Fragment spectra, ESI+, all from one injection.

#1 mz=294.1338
Big peaks (above 33% of base peak): m/z 126.091 [C7H12NO+] 153.055 [C8H9O3+] 181.050 [C9H9O4+] 294.134 [C15H20NO5+ (precursor)]
Mid-size peaks (8-33%): m/z 98.097 [C6H12N+] 151.039 [C8H7O3+] 181.085 [C10H13O3+] 199.060 [C9H11O5+]
Small peaks (below 8%): m/z 96.081 123.044 125.060 [C7H9O2+] 128.107 [C7H14NO+] 151.075
-> Composition C15H20NO5+; not identified further. RT = 6.1 min

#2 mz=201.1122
Big peaks (above 33% of base peak): m/z 113.096 [C7H13O+] 141.091 [C8H13O2+]
Mid-size peaks (8-33%): m/z 81.070 [C6H9+] 95.086 [C7H11+] 123.081 [C8H11O+]
Small peaks (below 8%): m/z 85.029 [C4H5O2+] 99.044 [C5H7O2+] 99.081 105.070 128.143
-> Composition C10H17O4+; not identified further. RT = 6.2 min

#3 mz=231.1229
Big peaks (above 33% of base peak): m/z 101.060 [C5H9O2+] 129.055 [C6H9O3+]
Mid-size peaks (8-33%): m/z 85.065 [C5H9O+] 173.060
Small peaks (below 8%): m/z 97.065 115.076 161.060
-> Ion C11H19O5+, likely [M+H]+ of C11H18O5; structure open. RT = 6.2 min

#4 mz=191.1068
Big peaks (above 33% of base peak): m/z 109.065 [C7H9O+] 145.101 [C11H13+] 191.107 [C12H15O2+ (precursor)]
Mid-size peaks (8-33%): m/z 105.070 [C8H9+] 119.086 [C9H11+] 147.117 [C11H15+] 173.060 173.096 [C12H13O+]
Small peaks (below 8%): m/z 79.054 81.070 [C6H9+] 83.049 [C5H7O+] 91.054 [C7H7+] 93.070 95.049 99.044 107.085 117.070 [C9H9+] 121.065 121.101 131.086 [C10H11+] 133.101 [C10H13+] 135.081 135.117 145.065 149.060 149.096 [C10H13O+] 163.076 163.112 [C11H15O+] 173.132
-> Composition C12H15O2+; not identified further. RT = 6.2 min

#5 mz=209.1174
Big peaks (above 33% of base peak): m/z 109.065 [C7H9O+] 145.101 [C11H13+] 163.112 [C11H15O+] 191.107 [C12H15O2+]
Mid-size peaks (8-33%): m/z 83.049 [C5H7O+] 93.070 [C7H9+] 99.044 [C5H7O2+] 105.070 [C8H9+] 107.086 [C8H11+] 119.086 [C9H11+] 135.117 [C10H15+] 147.117 [C11H15+] 209.117 [C12H17O3+ (precursor)]
Small peaks (below 8%): m/z 79.055 81.070 [C6H9+] 91.054 95.049 95.086 99.081 109.101 [C8H13+] 117.070 121.101 [C9H13+] 123.080 [C8H11O+] 131.086 [C10H11+] 133.101 [C10H13+] 135.081 149.060 149.096 [C10H13O+] 151.075 151.112 153.091 173.096 [C12H13O+] 173.133
-> Ion C12H17O3+, likely [M+H]+ of C12H16O3; structure open. RT = 6.2 min

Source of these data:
Source given for the study: environmental samples
MS platform: Q Exactive
Study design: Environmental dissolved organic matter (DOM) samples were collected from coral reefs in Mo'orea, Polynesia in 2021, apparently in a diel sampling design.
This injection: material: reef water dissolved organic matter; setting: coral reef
Project: Moorea2021 Diel PearlJam Recharge
